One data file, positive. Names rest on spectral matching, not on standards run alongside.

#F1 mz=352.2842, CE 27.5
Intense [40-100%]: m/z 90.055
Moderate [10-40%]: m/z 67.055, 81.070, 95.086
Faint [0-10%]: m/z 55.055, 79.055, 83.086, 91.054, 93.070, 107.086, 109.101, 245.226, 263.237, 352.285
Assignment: FA 18:2 amide of alanine, C21H37NO3, [M+H]+ (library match). The chain is known only by its carbons and double bonds.
Peaks: 55.055: C4H7+; 67.055: C5H7+; 79.055: C6H7+; 81.070: C6H9+; 83.086: C6H11+; 90.055: C3H8NO2+; 91.054: C7H7+; 93.070: C7H9+; 95.086: C7H11+; 107.086: C8H11+; 109.101: C8H13+; 245.226: C18H29+; 263.237: C18H31O+; 352.285: precursor

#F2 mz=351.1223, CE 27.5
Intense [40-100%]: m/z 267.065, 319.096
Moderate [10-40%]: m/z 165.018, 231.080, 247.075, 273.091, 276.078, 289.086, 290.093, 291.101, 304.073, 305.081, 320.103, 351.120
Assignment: The ion is C21H19O5+. Estimated probability 1.00.
Peaks: 165.018: C8H5O4+; 231.080: C17H11O+; 247.075: C17H11O2+; 267.065: C16H11O4+; 276.078: C18H12O3+•; 289.086: C19H13O3+; 305.081: C19H13O4+; 319.096: C20H15O4+; 351.120: precursor

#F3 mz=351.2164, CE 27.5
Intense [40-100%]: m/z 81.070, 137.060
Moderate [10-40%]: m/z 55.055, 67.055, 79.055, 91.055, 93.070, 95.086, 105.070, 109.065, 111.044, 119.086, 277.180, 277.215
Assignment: The ion is C20H31O5+. Estimated probability 0.99.
Peaks: 55.055: C4H7+; 67.055: C5H7+; 79.055: C6H7+; 81.070: C6H9+; 91.055: C7H7+; 93.070: C7H9+; 95.086: C7H11+; 105.070: C8H9+; 109.065: C7H9O+; 111.044: C6H7O2+; 119.086: C9H11+; 137.060: C8H9O2+; 277.180: C17H25O3+

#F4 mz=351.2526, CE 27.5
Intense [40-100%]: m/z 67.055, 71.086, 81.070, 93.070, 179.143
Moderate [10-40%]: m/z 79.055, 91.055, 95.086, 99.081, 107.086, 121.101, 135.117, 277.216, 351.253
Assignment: The ion is C21H35O4+. Estimated probability 1.00.
Peaks: 67.055: C5H7+; 71.086: C5H11+; 79.055: C6H7+; 81.070: C6H9+; 91.055: C7H7+; 93.070: C7H9+; 95.086: C7H11+; 99.081: C6H11O+; 107.086: C8H11+; 121.101: C9H13+; 135.117: C10H15+; 179.143: C12H19O+; 277.216: C18H29O2+; 351.253: precursor

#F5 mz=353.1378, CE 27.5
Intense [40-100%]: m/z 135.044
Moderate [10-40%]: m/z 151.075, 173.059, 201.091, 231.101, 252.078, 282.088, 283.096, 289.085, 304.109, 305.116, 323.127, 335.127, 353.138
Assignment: The ion is C21H21O5+. Estimated probability 1.00.
Peaks: 135.044: C8H7O2+; 151.075: C9H11O2+; 173.059: C11H9O2+; 201.091: C13H13O2+; 231.101: C14H15O3+; 252.078: C16H12O3+•; 282.088: C17H14O4+•; 283.096: C17H15O4+; 353.138: precursor

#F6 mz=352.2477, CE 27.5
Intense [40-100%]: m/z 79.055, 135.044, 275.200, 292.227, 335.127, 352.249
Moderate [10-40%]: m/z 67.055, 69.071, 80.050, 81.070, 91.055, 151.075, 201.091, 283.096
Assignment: The ion is C20H34NO4+. Estimated probability 0.99.
Peaks: 67.055: C5H7+; 69.071: C5H9+; 79.055: C6H7+; 80.050: C5H6N+; 81.070: C6H9+; 91.055: C7H7+; 135.044: C8H7O2+; 151.075: C9H11O2+; 352.249: precursor

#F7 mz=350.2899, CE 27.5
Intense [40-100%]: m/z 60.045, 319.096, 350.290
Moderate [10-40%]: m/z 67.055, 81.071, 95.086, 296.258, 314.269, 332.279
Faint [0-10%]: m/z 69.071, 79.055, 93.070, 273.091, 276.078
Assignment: Likely formula C18H39NO5 ([M+H]+, ion C18H40NO5+). Estimated probability 0.95.
Peaks: 60.045: C2H6NO+; 67.055: C5H7+; 69.071: C5H9+; 79.055: C6H7+; 81.071: C6H9+; 93.070: C7H9+; 95.086: C7H11+; 350.290: precursor

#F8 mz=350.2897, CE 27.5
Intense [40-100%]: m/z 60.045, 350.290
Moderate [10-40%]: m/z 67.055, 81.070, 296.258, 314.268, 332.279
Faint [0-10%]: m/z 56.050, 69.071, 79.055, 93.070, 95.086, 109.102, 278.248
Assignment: Likely formula C18H39NO5 ([M+H]+, ion C18H40NO5+). Estimated probability 0.99.
Peaks: 56.050: C3H6N+; 60.045: C2H6NO+; 67.055: C5H7+; 69.071: C5H9+; 79.055: C6H7+; 81.070: C6H9+; 93.070: C7H9+; 95.086: C7H11+; 109.102: C8H13+; 278.248: C18H32NO+; 296.258: C18H34NO2+; 350.290: precursor

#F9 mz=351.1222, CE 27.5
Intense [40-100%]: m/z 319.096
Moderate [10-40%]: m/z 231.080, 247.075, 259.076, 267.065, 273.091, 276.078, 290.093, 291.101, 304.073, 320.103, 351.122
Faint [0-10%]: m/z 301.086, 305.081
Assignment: The ion is C21H19O5+. Estimated probability 1.00.
Peaks: 231.080: C17H11O+; 247.075: C17H11O2+; 259.076: C18H11O2+; 267.065: C16H11O4+; 273.091: C19H13O2+; 276.078: C18H12O3+•; 301.086: C20H13O3+; 304.073: C19H12O4+•; 305.081: C19H13O4+; 319.096: C20H15O4+; 351.122: precursor

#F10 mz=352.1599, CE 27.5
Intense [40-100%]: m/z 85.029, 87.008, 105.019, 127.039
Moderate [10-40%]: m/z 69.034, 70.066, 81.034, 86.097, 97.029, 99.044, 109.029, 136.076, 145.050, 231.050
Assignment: Likely formula C14H22O9 ([M+NH4]+, ion C14H26NO9+). Estimated probability 0.97.
Possible structures for C14H22O9 [M+NH4]+ (probability): CC(C)=CCOC1OC(COC(=O)CC(=O)O)C(O)C(O)C1O (in silico) 0.10; C=CC(C)(C)OC1OC(COC(=O)CC(=O)O)C(O)C(O)C1O (in silico) 0.04; none of these 0.86
Peaks: 69.034: C4H5O+; 81.034: C5H5O+; 85.029: C4H5O2+; 87.008: C3H3O3+; 97.029: C5H5O2+; 99.044: C5H7O2+; 105.019: C3H5O4+; 109.029: C6H5O2+; 127.039: C6H7O3+; 145.050: C6H9O4+

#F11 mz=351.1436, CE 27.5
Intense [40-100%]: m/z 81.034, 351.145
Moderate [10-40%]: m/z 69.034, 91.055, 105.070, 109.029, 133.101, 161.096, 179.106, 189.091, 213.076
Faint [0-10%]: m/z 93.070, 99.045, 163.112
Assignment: The ion is C18H23O7+. Estimated probability 1.00.
Peaks: 69.034: C4H5O+; 81.034: C5H5O+; 91.055: C7H7+; 93.070: C7H9+; 99.045: C5H7O2+; 105.070: C8H9+; 109.029: C6H5O2+; 133.101: C10H13+; 161.096: C11H13O+; 163.112: C11H15O+; 179.106: C11H15O2+; 189.091: C12H13O2+; 213.076: C10H13O5+; 351.145: precursor

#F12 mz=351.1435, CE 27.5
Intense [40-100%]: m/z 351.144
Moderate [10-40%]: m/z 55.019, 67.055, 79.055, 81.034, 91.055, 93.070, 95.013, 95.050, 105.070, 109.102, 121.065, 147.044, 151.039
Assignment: Tentative composition C18H23O7+. Estimated probability 0.77.
Peaks: 55.019: C3H3O+; 67.055: C5H7+; 79.055: C6H7+; 81.034: C5H5O+; 91.055: C7H7+; 93.070: C7H9+; 95.013: C5H3O2+; 95.050: C6H7O+; 105.070: C8H9+; 109.102: C8H13+; 121.065: C8H9O+; 147.044: C9H7O2+; 151.039: C8H7O3+; 351.144: precursor

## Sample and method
Organism listed for the study: Passiflora edulis
MS platform: Q Exactive
Dataset: Reference metabolome of Passiflora edulis, several tissues, redundant spectra removed
